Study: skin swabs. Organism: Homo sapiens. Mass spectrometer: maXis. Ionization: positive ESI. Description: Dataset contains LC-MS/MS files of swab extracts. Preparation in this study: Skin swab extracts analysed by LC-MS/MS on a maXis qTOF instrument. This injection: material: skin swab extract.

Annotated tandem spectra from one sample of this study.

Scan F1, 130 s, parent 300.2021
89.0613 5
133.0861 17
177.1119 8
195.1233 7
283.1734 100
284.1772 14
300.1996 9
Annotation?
C12H26O7, seen as [M+NH4]+; assigned to Hexaethylene glycol, OCCOCCOCCOCCOCCOCCO. Class: Organooxygen compounds.
Peak formulas, by exact mass: 89.0613 = C4H9O2+ (piece *CCOCCO); 133.0861 = C6H13O3+ (piece *CCOCCOCCO); 195.1233 = C8H19O5+ (piece *OCCOCCOCCOCCO); 283.1734 = C12H27O7+; 300.1996 = C12H30NO7+ (precursor)
Ranked candidates for C12H26O7 [M+NH4]+: 0.96 Hexaethylene glycol, OCCOCCOCCOCCOCCOCCO; 0.04 none of these

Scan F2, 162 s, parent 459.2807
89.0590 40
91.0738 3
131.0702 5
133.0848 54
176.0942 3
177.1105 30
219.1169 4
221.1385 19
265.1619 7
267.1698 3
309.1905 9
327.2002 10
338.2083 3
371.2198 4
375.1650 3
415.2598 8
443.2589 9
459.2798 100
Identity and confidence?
Formula C20H42O11, ion [M+H]+. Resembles decaethylene glycol (OCCOCCOCCOCCOCCOCCOCCOCCOCCOCCO) but not peak for peak; possibly an isomer.
Peak formulas, by exact mass: 89.0590 = C4H9O2+; 91.0738 = C4H11O2+; 131.0702 = C6H11O3+; 133.0848 = C6H13O3+; 177.1105 = C8H17O4+; 219.1169 = C17H15+; 221.1385 = C10H21O5+; 265.1619 = C12H25O6+; 309.1905 = C14H29O7+; 327.2002 = C14H31O8+; 459.2798 = C20H43O11+ (precursor)

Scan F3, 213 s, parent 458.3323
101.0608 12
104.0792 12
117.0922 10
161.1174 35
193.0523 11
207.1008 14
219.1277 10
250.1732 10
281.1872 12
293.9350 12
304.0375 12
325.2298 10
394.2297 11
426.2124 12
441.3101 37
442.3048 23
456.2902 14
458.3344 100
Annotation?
No annotation.

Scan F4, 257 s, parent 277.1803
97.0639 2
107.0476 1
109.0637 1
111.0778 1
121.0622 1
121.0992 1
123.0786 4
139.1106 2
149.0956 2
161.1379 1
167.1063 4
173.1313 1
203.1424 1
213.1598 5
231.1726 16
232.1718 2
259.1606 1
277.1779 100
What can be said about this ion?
Likely formula C17H24O3 ([M+H]+, ion C17H25O3+).
Peak formulas, by exact mass: 97.0639 = C6H9O+; 107.0476 = C7H7O+; 109.0637 = C7H9O+; 121.0992 = C9H13+; 123.0786 = C8H11O+; 139.1106 = C9H15O+; 149.0956 = C10H13O+; 167.1063 = C10H15O2+; 173.1313 = C13H17+; 203.1424 = C14H19O+; 231.1726 = C16H23O+; 277.1779 = C17H25O3+ (precursor)
Ranked candidates for C17H24O3 [M+H]+: 0.52 13-Keto-8(14)-Podocarpen-18-oic acid, CC1(C(=O)O)CCCC2(C)C3CCC(=O)C=C3CCC12; 0.07 CC(C)=C1CC(C)(C(=O)O)C23CCCC12CC(=O)CC3; 0.03 CC1(C(=O)O)CCC2C(CCC3=CC(=O)CCC32C)C1; 0.38 none of these

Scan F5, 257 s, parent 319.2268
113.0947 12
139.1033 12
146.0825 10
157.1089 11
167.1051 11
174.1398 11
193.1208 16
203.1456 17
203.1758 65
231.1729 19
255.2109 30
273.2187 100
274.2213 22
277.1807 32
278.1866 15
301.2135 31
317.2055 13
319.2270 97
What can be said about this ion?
The ion is C20H31O3+.
Peak formulas, by exact mass: 113.0947 = C7H13O+; 167.1051 = C10H15O2+; 193.1208 = C12H17O2+; 231.1729 = C16H23O+; 255.2109 = C19H27+; 273.2187 = C19H29O+; 277.1807 = C17H25O3+; 301.2135 = C20H29O2+; 319.2270 = C20H31O3+ (precursor)
Ranked candidates for C20H30O3 [M+H]+: 0.23 Isosteviol, CC12CCC3C(CCC4C(C)(C(=O)O)CCCC34C)(CC1=O)C2; 0.77 none of these

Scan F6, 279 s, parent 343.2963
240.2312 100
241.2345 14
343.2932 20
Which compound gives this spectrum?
The ion is C19H39N2O3+.
Peak formulas, by exact mass: 240.2312 = C15H30NO+; 343.2932 = C19H39N2O3+ (precursor)

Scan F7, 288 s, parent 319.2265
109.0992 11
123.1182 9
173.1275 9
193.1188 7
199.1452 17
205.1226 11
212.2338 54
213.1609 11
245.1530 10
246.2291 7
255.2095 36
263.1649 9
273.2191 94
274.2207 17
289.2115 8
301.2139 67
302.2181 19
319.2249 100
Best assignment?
The ion is C20H31O3+.
Peak formulas, by exact mass: 109.0992 = C8H13+; 123.1182 = C9H15+; 205.1226 = C13H17O2+; 245.1530 = C16H21O2+; 255.2095 = C19H27+; 263.1649 = C16H23O3+; 273.2191 = C19H29O+; 301.2139 = C20H29O2+; 319.2249 = C20H31O3+ (precursor)
Ranked candidates for C20H30O3 [M+H]+: 0.23 Isosteviol, CC12CCC3C(CCC4C(C)(C(=O)O)CCCC34C)(CC1=O)C2; 0.77 none of these

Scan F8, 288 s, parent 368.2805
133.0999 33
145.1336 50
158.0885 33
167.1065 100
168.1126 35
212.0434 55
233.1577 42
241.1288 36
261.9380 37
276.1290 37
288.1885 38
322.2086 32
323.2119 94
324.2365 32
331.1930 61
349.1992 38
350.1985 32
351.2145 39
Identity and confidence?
No annotation.

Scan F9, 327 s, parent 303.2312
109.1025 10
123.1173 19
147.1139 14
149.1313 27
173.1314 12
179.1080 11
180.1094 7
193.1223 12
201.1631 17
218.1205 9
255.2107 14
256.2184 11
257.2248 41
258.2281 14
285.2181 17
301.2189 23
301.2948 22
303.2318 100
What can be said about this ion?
The ion is C20H31O2+.
Peak formulas, by exact mass: 109.1025 = C8H13+; 123.1173 = C9H15+; 149.1313 = C11H17+; 173.1314 = C13H17+; 179.1080 = C11H15O2+; 193.1223 = C12H17O2+; 201.1631 = C15H21+; 255.2107 = C19H27+; 257.2248 = C19H29+; 285.2181 = C20H29O+; 303.2318 = C20H31O2+ (precursor)

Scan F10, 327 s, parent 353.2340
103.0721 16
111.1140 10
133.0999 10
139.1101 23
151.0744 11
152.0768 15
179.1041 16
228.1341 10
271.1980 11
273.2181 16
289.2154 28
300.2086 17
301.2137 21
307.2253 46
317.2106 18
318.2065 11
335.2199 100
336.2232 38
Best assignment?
The ion is C20H33O5+.
Peak formulas, by exact mass: 133.0999 = C10H13+; 139.1101 = C9H15O+; 151.0744 = C9H11O2+; 273.2181 = C19H29O+; 289.2154 = C19H29O2+; 307.2253 = C19H31O3+; 317.2106 = C20H29O3+; 335.2199 = C20H31O4+

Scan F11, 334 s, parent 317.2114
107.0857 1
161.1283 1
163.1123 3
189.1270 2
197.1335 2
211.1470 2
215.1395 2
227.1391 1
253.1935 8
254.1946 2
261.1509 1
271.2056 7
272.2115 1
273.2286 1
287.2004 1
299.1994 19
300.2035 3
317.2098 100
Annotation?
The ion is C20H29O3+. Class: Prenol lipids.
Peak formulas, by exact mass: 107.0857 = C8H11+; 163.1123 = C11H15O+; 189.1270 = C13H17O+; 197.1335 = C15H17+; 211.1470 = C16H19+; 253.1935 = C19H25+; 261.1509 = C16H21O3+; 271.2056 = C19H27O+; 287.2004 = C19H27O2+; 299.1994 = C20H27O2+; 317.2098 = C20H29O3+ (precursor)

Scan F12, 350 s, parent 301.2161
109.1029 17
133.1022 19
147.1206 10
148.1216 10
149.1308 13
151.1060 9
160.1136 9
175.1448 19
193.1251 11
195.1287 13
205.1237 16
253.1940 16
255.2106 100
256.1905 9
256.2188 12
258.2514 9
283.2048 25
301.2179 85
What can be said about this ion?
The ion is C20H29O2+.
Peak formulas, by exact mass: 109.1029 = C8H13+; 133.1022 = C10H13+; 149.1308 = C11H17+; 205.1237 = C13H17O2+; 253.1940 = C19H25+; 255.2106 = C19H27+; 283.2048 = C20H27O+; 301.2179 = C20H29O2+ (precursor)

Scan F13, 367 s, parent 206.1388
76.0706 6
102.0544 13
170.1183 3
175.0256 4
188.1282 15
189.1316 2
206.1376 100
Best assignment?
[M+H]+ of C9H19NO4: Dexpanthenol, CC(C)(CO)C(O)C(=O)NCCCO, or an isomer much like it. Class: Fatty Acyls.
Peak formulas, by exact mass: 102.0544 = C4H8NO2+; 170.1183 = C9H16NO2+; 188.1282 = C9H18NO3+; 206.1376 = C9H20NO4+ (precursor)
Ranked candidates for C9H19NO4 [M+H]+: 0.45 Dexpanthenol, CC(C)(CO)C(O)C(=O)NCCCO; 0.55 none of these

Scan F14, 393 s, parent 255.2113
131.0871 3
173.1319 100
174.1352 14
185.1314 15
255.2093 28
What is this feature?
The ion is C19H27+. May be an in-source fragment.
Peak formulas, by exact mass: 173.1319 = C13H17+; 185.1314 = C14H17+; 255.2093 = C19H27+ (precursor)

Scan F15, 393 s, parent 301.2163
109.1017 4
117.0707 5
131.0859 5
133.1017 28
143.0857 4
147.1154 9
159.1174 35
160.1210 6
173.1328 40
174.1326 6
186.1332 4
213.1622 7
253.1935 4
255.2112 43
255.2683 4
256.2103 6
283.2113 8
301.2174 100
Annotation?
The ion is C20H29O2+. Class: Prenol lipids.
Peak formulas, by exact mass: 109.1017 = C8H13+; 117.0707 = C9H9+; 131.0859 = C10H11+; 133.1017 = C10H13+; 143.0857 = C11H11+; 147.1154 = C11H15+; 159.1174 = C12H15+; 173.1328 = C13H17+; 213.1622 = C16H21+; 253.1935 = C19H25+; 255.2112 = C19H27+; 301.2174 = C20H29O2+ (precursor)

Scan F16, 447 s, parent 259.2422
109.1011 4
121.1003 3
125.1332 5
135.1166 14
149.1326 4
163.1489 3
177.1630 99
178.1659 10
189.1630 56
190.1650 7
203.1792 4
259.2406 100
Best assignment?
The ion is C19H31+.
Peak formulas, by exact mass: 125.1332 = C9H17+; 135.1166 = C10H15+; 177.1630 = C13H21+; 189.1630 = C14H21+; 259.2406 = C19H31+ (precursor)
Ranked candidates: 0.08 5alpha-Androstan-3beta-ol, CC12CCCC1C1CCC3CC(O)CCC3(C)C1CC2 as [M+H-H2O]+; 0.05 CCCC=CC=C(C)C=CC1=C(C)CCCC1(C)C as [M+H]+; 0.87 none of these
